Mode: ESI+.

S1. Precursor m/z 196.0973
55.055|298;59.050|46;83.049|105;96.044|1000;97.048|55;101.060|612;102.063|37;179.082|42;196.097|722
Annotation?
Assigned ions: 101.060 C5H9O2+, 96.044 C5H6NO+. The ion is C10H14NO3+. Confidence 0.99. Eluted at 0.3 min.
Ranked candidates for C10H13NO3 [M+H]+: 5-(4-oxo-1-pyridinyl)pentanoic acid, O=C(O)CCCCn1ccc(=O)cc1: 0.14 | O=C([O-])CCCC[n+]1cccc(O)c1 (in silico): 0.03 | none of these: 0.83

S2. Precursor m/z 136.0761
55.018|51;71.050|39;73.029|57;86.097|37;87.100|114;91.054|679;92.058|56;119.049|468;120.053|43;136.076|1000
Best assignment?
Main product ions: 119.049 C8H7O+, 91.054 C7H7+, 71.050 C4H7O+, 55.018 C3H3O+. The ion is C8H10NO+. Confidence 1.00. Eluted at 0.4 min.

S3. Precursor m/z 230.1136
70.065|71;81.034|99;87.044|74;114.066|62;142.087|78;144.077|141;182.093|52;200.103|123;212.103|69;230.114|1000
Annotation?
Main product ions: 200.103 C8H14N3O3+, 144.077 C5H10N3O2+. The ion is C9H16N3O4+. Confidence 0.93. Eluted at 0.4 min.

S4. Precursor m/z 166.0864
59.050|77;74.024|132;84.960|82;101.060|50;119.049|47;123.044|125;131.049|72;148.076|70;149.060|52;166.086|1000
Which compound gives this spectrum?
Main product ions: 123.044 C7H7O2+, 74.024 C2H4NO2+, 59.050 C3H7O+. The ion is C9H12NO2+. Confidence 0.96. Eluted at 0.4 min.

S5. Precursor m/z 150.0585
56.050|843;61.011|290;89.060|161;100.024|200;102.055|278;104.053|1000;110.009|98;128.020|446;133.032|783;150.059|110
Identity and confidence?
The precursor loses H3N (ammonia) to 133.032, CH2O2 (formic acid (or H2O + CO)) to 104.053. C5H11NO2S, [M+H]+: Methionine or an isomer (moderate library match). CSCCC(N)C(=O)O. Eluted at 0.4 min.

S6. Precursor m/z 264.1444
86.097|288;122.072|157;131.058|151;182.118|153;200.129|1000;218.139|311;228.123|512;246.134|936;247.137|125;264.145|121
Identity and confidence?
Fragments: 246.134 C11H20NO5+, 228.123 C11H18NO4+, 200.129 C10H18NO3+. Level 3: related to the [M+H]+ ion of a known compound, CC(C)CC(NC(C=O)C(O)C(O)C(O)CO)C(=O)O, with -CH2O (-30.0106 Da). Ion C11H22NO6+, neutral C11H21NO6. Treat the relationship as a lead only. Eluted at 0.4 min.

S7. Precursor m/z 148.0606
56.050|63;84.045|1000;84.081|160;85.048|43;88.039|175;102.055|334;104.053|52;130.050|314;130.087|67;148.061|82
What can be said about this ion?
Fragments: 130.050 C5H8NO3+, 102.055 C4H8NO2+, 84.045 C4H6NO+. [M+H]+ of C5H9NO4: glutamic acid, NC(CCC(=O)O)C(=O)O. Likely class: Carboxylic acids and derivatives. Confidence 0.91. Eluted at 0.4 min.
Ranked candidates for C5H9NO4 [M+H]+: glutamic acid, NC(CCC(=O)O)C(=O)O: 0.91 | none of these: 0.09

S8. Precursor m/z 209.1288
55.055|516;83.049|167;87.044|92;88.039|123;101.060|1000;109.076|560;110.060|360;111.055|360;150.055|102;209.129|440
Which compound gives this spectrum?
Peaks explained: 109.076 C6H9N2+, 101.060 C5H9O2+, 55.055 C4H7+. Ion formula probably C11H17N2O2+. Confidence 0.84. Eluted at 0.4 min.

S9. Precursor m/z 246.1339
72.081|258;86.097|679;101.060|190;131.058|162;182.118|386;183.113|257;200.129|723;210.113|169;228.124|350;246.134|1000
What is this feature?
Fragments: 228.124 C11H18NO4+, 200.129 C10H18NO3+, 182.118 C10H16NO2+, 86.097 C5H12N+. The ion is C11H20NO5+. Likely class: Carboxylic acids and derivatives. Confidence 1.00. Eluted at 0.4 min.

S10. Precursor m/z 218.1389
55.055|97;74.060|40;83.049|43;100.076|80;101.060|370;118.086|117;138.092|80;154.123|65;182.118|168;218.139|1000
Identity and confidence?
Fragments: 182.118 C10H16NO2+, 118.086 C5H12NO2+, 101.060 C5H9O2+, 55.055 C4H7+. The ion is C10H20NO4+. Confidence 1.00. Eluted at 0.4 min.

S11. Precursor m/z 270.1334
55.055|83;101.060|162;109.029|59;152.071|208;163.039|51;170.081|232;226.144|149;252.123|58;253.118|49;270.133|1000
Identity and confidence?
The ion is C13H20NO5+. This ion alone may not settle the call. Confidence 0.91. Eluted at 0.4 min.

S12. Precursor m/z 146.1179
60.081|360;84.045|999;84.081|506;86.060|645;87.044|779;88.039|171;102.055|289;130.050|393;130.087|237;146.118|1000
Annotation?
Main product ions: 87.044 C4H7O2+, 86.060 C4H8NO+, 84.045 C4H6NO+. The ion is C7H16NO2+. Confidence 0.99. Eluted at 0.4 min.

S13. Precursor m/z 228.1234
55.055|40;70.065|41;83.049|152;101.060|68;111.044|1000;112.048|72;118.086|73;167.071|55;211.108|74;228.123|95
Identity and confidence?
Assigned ions: 111.044 C6H7O2+, 83.049 C5H7O+. The ion is C11H18NO4+. Confidence 1.00. Eluted at 0.4 min.

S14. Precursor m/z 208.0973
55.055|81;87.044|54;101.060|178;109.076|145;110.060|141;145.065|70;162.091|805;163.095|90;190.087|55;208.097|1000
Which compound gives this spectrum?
Fragment formulas: 162.091 C10H12NO+, 110.060 C6H8NO+, 101.060 C5H9O2+, 55.055 C4H7+. The ion is C11H14NO3+. Confidence 0.98. Eluted at 0.4 min.

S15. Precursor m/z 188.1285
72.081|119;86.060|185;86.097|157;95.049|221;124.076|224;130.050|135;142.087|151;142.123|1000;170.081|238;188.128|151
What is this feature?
Fragments: 142.123 C8H16NO+, 142.087 C7H12NO2+, 124.076 C7H10NO+, 95.049 C6H7O+, 86.097 C5H12N+, 86.060 C4H8NO+. The ion is C9H18NO3+. Confidence 1.00. Eluted at 0.5 min.

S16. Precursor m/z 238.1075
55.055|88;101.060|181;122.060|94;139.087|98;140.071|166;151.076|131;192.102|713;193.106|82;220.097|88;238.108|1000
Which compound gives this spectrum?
Fragment formulas: 192.102 C11H14NO2+, 151.076 C9H11O2+, 140.071 C7H10NO2+, 122.060 C7H8NO+, 101.060 C5H9O2+, 55.055 C4H7+. The ion is C12H16NO4+. Confidence 1.00. Eluted at 0.5 min.

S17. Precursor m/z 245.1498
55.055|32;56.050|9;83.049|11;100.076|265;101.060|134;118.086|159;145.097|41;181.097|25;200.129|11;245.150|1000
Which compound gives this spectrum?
Fragment formulas: 118.086 C5H12NO2+, 100.076 C5H10NO+. The ion is C11H21N2O4+. Confidence 0.98. Eluted at 0.5 min.

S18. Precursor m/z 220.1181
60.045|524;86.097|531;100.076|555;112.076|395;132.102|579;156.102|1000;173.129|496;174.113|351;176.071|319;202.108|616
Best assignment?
Fragment formulas: 202.108 C9H16NO4+, 156.102 C8H14NO2+. C9H18NO5+; most likely C9H17NO5 as [M+H]+. No structure assigned. Likely class: Carboxylic acids and derivatives. Confidence 0.97. Eluted at 0.5 min.

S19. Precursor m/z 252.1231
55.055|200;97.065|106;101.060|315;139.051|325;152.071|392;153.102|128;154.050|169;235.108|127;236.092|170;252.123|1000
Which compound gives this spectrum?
Assigned ions: 152.071 C8H10NO2+, 101.060 C5H9O2+, 55.055 C4H7+. The ion is C13H18NO4+. Confidence 0.99. Eluted at 0.5 min.

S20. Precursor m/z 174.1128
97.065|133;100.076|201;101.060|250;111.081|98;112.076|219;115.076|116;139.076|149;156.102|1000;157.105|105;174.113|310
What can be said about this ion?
Ion formula probably C8H16NO3+. This ion alone may not settle the call. Confidence 0.64. Eluted at 0.6 min.

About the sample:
Sample origin: Homo sapiens
Instrument: Q Exactive
Study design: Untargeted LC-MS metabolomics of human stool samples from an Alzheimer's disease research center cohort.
Material: stool
Dataset: U19 Stanford ADRC Samples
